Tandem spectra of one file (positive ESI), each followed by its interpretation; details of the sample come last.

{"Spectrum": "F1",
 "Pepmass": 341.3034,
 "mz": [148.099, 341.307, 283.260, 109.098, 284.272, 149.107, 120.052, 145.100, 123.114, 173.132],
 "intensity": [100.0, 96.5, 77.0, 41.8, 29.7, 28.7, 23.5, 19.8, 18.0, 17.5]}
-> Unknown. Retention 377 s.

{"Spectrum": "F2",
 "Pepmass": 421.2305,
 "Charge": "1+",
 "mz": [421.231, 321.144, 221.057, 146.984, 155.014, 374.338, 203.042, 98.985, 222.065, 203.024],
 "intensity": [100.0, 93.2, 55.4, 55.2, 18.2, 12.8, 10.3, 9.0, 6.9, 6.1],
 "ann": ["C18H39NaO7P+ precursor", "C12H27NaO6P+ (loss of C6H12O)", "", "C4H4O4P+", "", "", "C6H13NaO4P+", "", "", ""]}
-> Formula C18H39O7P, ion [M+Na]+. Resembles Tri(butoxyethyl)phosphate (CCCCOCCOP(=O)(OCCOCCCC)OCCOCCCC) but not peak for peak; possibly an isomer. Compound class: Organic acids and derivatives > Organic phosphoric acids and derivatives. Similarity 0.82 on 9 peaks. Retention 501 s.

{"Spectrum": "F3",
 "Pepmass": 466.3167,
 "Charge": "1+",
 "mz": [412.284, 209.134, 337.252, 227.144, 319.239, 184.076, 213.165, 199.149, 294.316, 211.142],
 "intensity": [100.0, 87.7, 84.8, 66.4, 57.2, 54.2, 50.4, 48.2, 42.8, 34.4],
 "ann": ["C26H38NO3+ (loss of 3 H2O)", "C16H17+", "C24H33O+ (loss of C2H11NO5)", "C16H19O+", "C24H31+ (loss of C2H13NO6)", "", "C16H21+", "C15H19+", "", ""]}
-> [M+H]+ of C26H43NO6. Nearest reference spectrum glycocholic acid, CC(CCC(=O)NCC(=O)O)C1CCC2C3C(O)CC4CC(O)CCC4(C)C3CC(O)C12C; the fit is partial, so an isomer is as likely. Belongs to Lipids and lipid-like molecules > Steroids and steroid derivatives. Retention 408 s.

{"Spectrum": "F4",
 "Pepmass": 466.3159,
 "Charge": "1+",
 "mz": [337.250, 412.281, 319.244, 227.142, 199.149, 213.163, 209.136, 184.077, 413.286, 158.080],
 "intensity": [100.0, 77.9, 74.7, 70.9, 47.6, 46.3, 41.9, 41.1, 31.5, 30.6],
 "ann": ["C24H33O+ (loss of C2H11NO5)", "", "C24H31+ (loss of C2H13NO6)", "C16H19O+", "C15H19+", "C16H21+", "C9H21O5+", "", "", "C7H12NO3+"]}
-> Tentative: glycocholic acid (C26H43NO6, [M+H]+), CC(CCC(=O)NCC(=O)O)C1CCC2C3C(O)CC4CC(O)CCC4(C)C3CC(O)C12C, or a close isomer. Compound class: Steroids and steroid derivatives. Retention 444 s.

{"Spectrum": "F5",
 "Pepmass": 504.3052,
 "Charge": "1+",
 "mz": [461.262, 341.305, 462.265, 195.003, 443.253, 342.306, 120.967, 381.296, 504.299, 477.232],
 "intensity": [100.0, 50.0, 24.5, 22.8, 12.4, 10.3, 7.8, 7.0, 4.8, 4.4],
 "ann": ["C21H43NaO7P+ (loss of C2H5N)", "C21H41O3+ (loss of C2H7NNaO4P)", "", "", "C21H41NaO6P+ (loss of C2H7NO)", "", "C2H2O4P+", "C21H42NaO4+ (loss of C2H6NO3P)", "C23H48NNaO7P+ precursor", ""]}
-> C23H48NO7P, seen as [M+Na]+: LPE 18:0. Belongs to lysophosphatidylethanolamine. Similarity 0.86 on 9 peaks. Retention 381 s.

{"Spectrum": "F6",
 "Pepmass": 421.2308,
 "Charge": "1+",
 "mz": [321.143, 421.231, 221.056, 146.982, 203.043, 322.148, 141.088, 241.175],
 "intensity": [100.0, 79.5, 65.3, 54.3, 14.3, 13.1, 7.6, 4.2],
 "ann": ["C12H27NaO6P+ (loss of C6H12O)", "C18H39NaO7P+ precursor", "", "C2H5NaO4P+", "C6H13NaO4P+", "", "C6H14NaO2+", "C12H26NaO3+ (loss of C6H13O4P)"]}
-> Likely formula C18H39O7P ([M+Na]+, ion C18H39NaO7P+). Class: Organic phosphoric acids and derivatives. Confidence 0.97. Retention 528 s.
Chance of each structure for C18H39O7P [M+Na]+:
Tri(butoxyethyl)phosphate, CCCCOCCOP(=O)(OCCOCCCC)OCCOCCCC: 0.17
other: 0.83

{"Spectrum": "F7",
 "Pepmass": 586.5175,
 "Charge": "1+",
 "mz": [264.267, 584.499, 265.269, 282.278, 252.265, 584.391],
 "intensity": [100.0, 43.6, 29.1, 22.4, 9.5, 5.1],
 "ann": ["C18H34N+", "", "", "C18H36NO+", "", ""]}
-> Likely formula C38H67NO3 ([M+H]+, ion C38H68NO3+). Class: Sphingolipids. Confidence 0.95. Retention 544 s.

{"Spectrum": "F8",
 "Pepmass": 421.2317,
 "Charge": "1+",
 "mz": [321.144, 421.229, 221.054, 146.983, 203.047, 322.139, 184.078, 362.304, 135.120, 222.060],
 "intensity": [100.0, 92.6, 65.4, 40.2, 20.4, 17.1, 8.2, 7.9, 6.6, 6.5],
 "ann": ["C12H27NaO6P+ (loss of C6H12O)", "C18H39NaO7P+ precursor", "C6H15NaO5P+", "C4H4O4P+", "", "", "", "", "", ""]}
-> Likely formula C18H39O7P ([M+Na]+, ion C18H39NaO7P+). Class: Organic phosphoric acids and derivatives. Confidence 0.93. Retention 468 s.
Chance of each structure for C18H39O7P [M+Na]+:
Tri(butoxyethyl)phosphate, CCCCOCCOP(=O)(OCCOCCCC)OCCOCCCC: 0.16
other: 0.84

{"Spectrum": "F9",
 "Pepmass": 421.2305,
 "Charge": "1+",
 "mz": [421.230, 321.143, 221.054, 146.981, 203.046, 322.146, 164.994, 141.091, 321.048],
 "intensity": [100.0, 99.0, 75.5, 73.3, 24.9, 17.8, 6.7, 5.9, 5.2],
 "ann": ["C18H39NaO7P+ precursor", "C12H27NaO6P+ (loss of C6H12O)", "C6H15NaO5P+", "C2H5NaO4P+", "", "", "", "C8H13O2+", ""]}
-> Likely formula C18H39O7P ([M+Na]+, ion C18H39NaO7P+). Class: Organic phosphoric acids and derivatives. Confidence 0.99. Retention 594 s.
Chance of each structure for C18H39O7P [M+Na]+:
Tri(butoxyethyl)phosphate, CCCCOCCOP(=O)(OCCOCCCC)OCCOCCCC: 0.17
other: 0.83

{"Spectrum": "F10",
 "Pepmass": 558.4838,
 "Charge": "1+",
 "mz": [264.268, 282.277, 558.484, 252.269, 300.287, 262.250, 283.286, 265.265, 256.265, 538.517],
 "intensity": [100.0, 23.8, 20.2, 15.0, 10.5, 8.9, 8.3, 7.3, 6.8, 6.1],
 "ann": ["", "C18H36NO+", "C34H65NNaO3+ precursor", "C17H34N+", "C18H38NO2+", "C16H33NNa+", "", "", "C16H34NO+", ""]}
-> Lipid Cer 34:2;O2 (C34H65NO3, [M+Na]+); chains and positions are not fixed. Another ion of the same compound would help confirm this. Confidence 0.92. Retention 547 s.

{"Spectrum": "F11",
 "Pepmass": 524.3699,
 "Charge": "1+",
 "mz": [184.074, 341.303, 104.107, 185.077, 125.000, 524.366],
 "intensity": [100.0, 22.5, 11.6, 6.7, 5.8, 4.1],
 "ann": ["", "C21H41O3+ (loss of C5H14NO4P)", "C5H14NO+", "", "C2H6O4P+", "C26H55NO7P+ precursor"]}
-> Level 3: LPC 18:0 | C26H54NO7P | [M+H]+. Branching and the place of the chain on the backbone are not determined. Retention 421 s.

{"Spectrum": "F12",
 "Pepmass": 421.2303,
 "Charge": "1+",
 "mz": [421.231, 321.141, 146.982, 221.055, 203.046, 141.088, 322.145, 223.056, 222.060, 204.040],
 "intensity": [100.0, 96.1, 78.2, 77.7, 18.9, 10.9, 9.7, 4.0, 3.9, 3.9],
 "ann": ["C18H39NaO7P+ precursor", "C12H27NaO6P+ (loss of C6H12O)", "C2H5NaO4P+", "", "", "C6H14NaO2+", "", "", "", ""]}
-> Likely formula C18H39O7P ([M+Na]+, ion C18H39NaO7P+). Class: Organic phosphoric acids and derivatives. Confidence 0.99. Retention 595 s.
Chance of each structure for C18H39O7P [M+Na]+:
Tri(butoxyethyl)phosphate, CCCCOCCOP(=O)(OCCOCCCC)OCCOCCCC: 0.17
other: 0.83

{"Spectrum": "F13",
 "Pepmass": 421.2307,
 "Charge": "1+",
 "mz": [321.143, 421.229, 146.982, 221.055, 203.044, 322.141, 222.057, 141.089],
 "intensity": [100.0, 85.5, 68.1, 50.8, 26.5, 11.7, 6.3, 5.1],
 "ann": ["C12H27NaO6P+ (loss of C6H12O)", "C18H39NaO7P+ precursor", "C2H5NaO4P+", "", "C6H13NaO4P+", "", "", ""]}
-> Likely formula C18H39O7P ([M+Na]+, ion C18H39NaO7P+). Class: Organic phosphoric acids and derivatives. Confidence 0.99. Retention 561 s.
Chance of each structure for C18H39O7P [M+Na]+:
Tri(butoxyethyl)phosphate, CCCCOCCOP(=O)(OCCOCCCC)OCCOCCCC: 0.17
other: 0.83

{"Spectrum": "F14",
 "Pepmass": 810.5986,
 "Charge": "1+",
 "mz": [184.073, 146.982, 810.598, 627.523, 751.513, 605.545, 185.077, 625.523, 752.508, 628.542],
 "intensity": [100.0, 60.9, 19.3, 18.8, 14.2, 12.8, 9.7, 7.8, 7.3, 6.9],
 "ann": ["C5H15NO4P+", "", "C46H85NO8P+ precursor", "", "", "", "", "C41H69O4+ (loss of C5H16NO4P)", "", ""]}
-> Likely formula C46H84NO8P ([M+H]+, ion C46H85NO8P+). Class: Glycerophospholipids. Confidence 0.93. Retention 577 s.

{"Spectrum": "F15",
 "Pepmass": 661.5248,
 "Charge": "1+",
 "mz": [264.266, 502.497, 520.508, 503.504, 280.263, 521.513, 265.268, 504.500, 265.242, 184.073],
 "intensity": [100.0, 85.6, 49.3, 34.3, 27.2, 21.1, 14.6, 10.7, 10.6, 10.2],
 "ann": ["C18H34N+", "C34H64NO+ (loss of C2H10NO5P)", "C34H66NO2+ (loss of C2H8NO4P)", "", "C18H34NO+", "", "", "", "", "C5H15NO4P+"]}
-> Composition C36H74N2O6P+; not identified further. Class: Organic phosphoric acids and derivatives. Confidence 0.99. Retention 506 s.

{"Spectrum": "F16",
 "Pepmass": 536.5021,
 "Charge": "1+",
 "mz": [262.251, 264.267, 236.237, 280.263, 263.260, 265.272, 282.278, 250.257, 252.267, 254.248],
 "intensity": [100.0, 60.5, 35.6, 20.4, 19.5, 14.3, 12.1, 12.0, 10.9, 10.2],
 "ann": ["C18H32N+", "C18H34N+", "C16H30N+", "C18H34NO+", "", "", "C18H36NO+", "", "C17H34N+", "C16H32NO+"]}
-> Fragments are those of a ceramide. Mass fits Cer 34:2;O2, C34H65NO3, as [M+H]+. Retention 543 s.

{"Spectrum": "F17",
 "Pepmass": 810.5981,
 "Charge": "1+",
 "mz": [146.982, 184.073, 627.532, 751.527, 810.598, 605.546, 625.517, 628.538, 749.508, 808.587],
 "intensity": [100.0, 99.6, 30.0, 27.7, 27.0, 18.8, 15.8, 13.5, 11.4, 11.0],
 "ann": ["C2H5NaO4P+", "", "", "C41H77NaO8P+ (loss of C3H9N)", "C44H86NNaO8P+ precursor", "", "", "", "", ""]}
-> Composition C44H86NNaO8P+; not identified further. Class: Glycerophospholipids. Confidence 0.95. Retention 544 s.

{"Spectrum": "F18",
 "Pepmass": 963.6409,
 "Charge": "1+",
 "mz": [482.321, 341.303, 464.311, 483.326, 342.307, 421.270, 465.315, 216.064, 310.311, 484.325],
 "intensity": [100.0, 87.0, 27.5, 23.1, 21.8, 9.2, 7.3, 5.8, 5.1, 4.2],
 "ann": ["", "C21H41O3+", "", "", "", "", "", "", "C20H40NO+", ""]}
-> Composition C46H97N2O14P2+; not identified further. Class: Glycerophospholipids. Confidence 0.95. Retention 380 s.

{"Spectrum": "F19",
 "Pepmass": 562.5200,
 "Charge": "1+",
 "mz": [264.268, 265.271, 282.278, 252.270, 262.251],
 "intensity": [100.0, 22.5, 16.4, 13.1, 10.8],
 "ann": ["C18H34N+", "", "C18H36NO+", "C17H34N+", "C18H32N+"]}
-> [M+H]+ of Cer 18:1;O2/18:2, C36H67NO3 (rule-based lipid annotation). Retention 548 s.

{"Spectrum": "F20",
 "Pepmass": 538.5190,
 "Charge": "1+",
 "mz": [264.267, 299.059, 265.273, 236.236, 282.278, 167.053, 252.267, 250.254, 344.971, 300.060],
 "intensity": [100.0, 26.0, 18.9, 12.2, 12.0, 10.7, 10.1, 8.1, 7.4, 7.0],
 "ann": ["C18H34N+", "", "", "C16H30N+", "C18H36NO+", "", "C17H34N+", "C17H32N+", "", ""]}
-> Fragments are those of a ceramide. Mass fits Cer 18:1;O2/16:0, C34H67NO3, as [M+H]+. Retention 566 s.

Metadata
Source given for the study: animalia
Acquired on: maXis
Preparation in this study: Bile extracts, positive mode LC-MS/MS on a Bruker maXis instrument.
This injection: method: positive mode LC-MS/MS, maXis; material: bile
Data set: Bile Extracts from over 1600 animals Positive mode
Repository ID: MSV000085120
